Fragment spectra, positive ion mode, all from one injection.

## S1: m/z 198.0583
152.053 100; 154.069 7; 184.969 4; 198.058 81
Ion formula C9H12NO2S+; adduct and structure open.

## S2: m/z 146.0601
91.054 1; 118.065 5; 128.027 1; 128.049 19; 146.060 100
Ion formula C9H8NO+; adduct and structure open.

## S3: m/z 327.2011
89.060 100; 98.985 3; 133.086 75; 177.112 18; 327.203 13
[M+H]+ of C14H30O8: heptaethylene glycol, OCCOCCOCCOCCOCCOCCOCCO. Class: Organooxygen compounds.
Candidates for C14H30O8 [M+H]+, with the chance of each: 0.98 heptaethylene glycol, OCCOCCOCCOCCOCCOCCOCCO | 0.02 none of these

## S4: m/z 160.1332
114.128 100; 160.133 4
Ion formula C8H18NO2+; adduct and structure open. Class: Carboxylic acids and derivatives.

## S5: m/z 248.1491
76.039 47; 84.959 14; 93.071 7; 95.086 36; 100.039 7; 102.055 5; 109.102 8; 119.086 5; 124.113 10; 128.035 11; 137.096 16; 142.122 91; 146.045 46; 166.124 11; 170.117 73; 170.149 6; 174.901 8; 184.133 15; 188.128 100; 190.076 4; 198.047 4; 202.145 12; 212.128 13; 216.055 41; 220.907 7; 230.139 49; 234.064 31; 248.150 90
Ion C11H22NO5+, likely [M+H]+ of C11H21NO5; structure open. Class: Carboxylic acids and derivatives.
Candidates for C11H21NO5 [M+H]+, with the chance of each: 0.12 CCCCCC(O)C(CC(=O)O)NCC(=O)O (in silico) | 0.03 CCCCC(O)CC(CC(=O)O)NCC(=O)O (in silico) | 0.85 none of these

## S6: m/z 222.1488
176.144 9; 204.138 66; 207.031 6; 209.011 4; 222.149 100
Ion formula C13H20NO2+; adduct and structure open.

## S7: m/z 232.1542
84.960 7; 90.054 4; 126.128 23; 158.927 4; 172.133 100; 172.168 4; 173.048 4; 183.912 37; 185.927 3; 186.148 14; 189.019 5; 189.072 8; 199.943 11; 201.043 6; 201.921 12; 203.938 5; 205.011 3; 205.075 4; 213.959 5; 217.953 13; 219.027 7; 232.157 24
Ion formula C11H22NO4+; adduct and structure open. Class: Carboxylic acids and derivatives.

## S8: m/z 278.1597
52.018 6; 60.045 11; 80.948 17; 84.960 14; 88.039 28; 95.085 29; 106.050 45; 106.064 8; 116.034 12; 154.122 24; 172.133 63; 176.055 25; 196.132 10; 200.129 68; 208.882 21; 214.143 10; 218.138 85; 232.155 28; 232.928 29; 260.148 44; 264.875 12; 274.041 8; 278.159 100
Ion C12H24NO6+, likely [M+H]+ of C12H23NO6; structure open. Class: Carboxylic acids and derivatives.

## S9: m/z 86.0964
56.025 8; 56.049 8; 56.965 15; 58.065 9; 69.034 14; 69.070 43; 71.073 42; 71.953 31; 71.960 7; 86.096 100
Ion formula C5H12N+; adduct and structure open. May be an in-source fragment.

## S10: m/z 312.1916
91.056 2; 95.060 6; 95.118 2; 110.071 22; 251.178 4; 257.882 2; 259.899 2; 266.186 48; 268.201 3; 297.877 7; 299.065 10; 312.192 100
Ion C15H26N3O4+, likely [M+H]+ of C15H25N3O4; structure open.
Candidates for C15H25N3O4 [M+H]+, with the chance of each: 0.09 O=C(CCCCCCCCO)NC(Cc1cnc[nH]1)C(=O)O (in silico) | 0.09 CCCCCC1OC(O)CC1n1cnc(CC(N)C(=O)O)c1 | 0.03 CC(O)CCCCCCC(=O)NC(Cc1cnc[nH]1)C(=O)O (in silico) | 0.79 none of these

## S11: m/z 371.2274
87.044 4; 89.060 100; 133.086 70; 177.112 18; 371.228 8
[M+H]+ of C16H34O9: Octaethylene glycol, OCCOCCOCCOCCOCCOCCOCCOCCO. Class: Organooxygen compounds.
Candidates for C16H34O9 [M+H]+, with the chance of each: 0.92 Octaethylene glycol, OCCOCCOCCOCCOCCOCCOCCOCCO | 0.08 none of these

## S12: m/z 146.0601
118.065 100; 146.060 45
Ion formula C9H8NO+; adduct and structure open.

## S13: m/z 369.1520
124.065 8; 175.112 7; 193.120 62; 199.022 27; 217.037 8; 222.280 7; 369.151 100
Ion C16H26NaO8+, likely [M+Na]+ of C16H26O8; structure open.

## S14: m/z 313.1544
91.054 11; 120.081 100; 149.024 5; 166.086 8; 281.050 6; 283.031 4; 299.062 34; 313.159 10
Ion C18H21N2O3+, likely [M+H]+ of C18H20N2O3; structure open. Class: Carboxylic acids and derivatives.
Candidates for C18H20N2O3 [M+H]+, with the chance of each: 0.21 Phe-Phe, NC(Cc1ccccc1)C(=O)NC(Cc1ccccc1)C(=O)O | 0.11 2-[[2-(benzylamino)acetyl]amino]-3-phenylpropanoic acid, O=C(CNCc1ccccc1)NC(Cc1ccccc1)C(=O)O (in silico) | 0.68 none of these

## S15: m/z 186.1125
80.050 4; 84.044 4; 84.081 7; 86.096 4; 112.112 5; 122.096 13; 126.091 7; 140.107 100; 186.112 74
Ion C9H16NO3+, likely [M+H]+ of C9H15NO3; structure open. Class: Carboxylic acids and derivatives.

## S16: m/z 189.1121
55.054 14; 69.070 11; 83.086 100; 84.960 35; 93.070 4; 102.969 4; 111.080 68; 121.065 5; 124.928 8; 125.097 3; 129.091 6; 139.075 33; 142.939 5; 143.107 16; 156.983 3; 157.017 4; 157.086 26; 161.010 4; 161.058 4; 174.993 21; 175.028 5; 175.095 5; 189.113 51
Ion formula C9H17O4+; adduct and structure open. May be an in-source fragment.

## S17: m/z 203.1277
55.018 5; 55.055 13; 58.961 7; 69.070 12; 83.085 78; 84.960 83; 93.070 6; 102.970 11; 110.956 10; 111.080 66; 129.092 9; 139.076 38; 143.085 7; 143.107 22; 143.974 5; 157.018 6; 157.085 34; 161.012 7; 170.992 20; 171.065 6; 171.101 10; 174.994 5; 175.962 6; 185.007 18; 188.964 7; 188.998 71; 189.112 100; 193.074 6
Ion C10H19O4+, likely [M+H]+ of C10H18O4; structure open.

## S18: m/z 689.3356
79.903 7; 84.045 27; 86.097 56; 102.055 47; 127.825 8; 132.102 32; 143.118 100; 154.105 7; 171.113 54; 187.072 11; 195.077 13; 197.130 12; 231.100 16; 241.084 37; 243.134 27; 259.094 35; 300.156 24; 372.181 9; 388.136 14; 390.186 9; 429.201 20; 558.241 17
Ion C29H49N6O13+, likely [M+H]+ of C29H48N6O13; structure open.

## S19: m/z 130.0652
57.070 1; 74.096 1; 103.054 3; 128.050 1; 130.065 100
Ion formula C9H8N+; adduct and structure open.

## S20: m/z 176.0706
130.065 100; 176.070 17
Ion C10H10NO2+, likely [M+H]+ of C10H9NO2; structure open.
Candidates for C10H9NO2 [M+H]+, with the chance of each: 0.10 Indole-3-acetic acid, O=C(O)Cc1c[nH]c2ccccc12 | 0.90 none of these
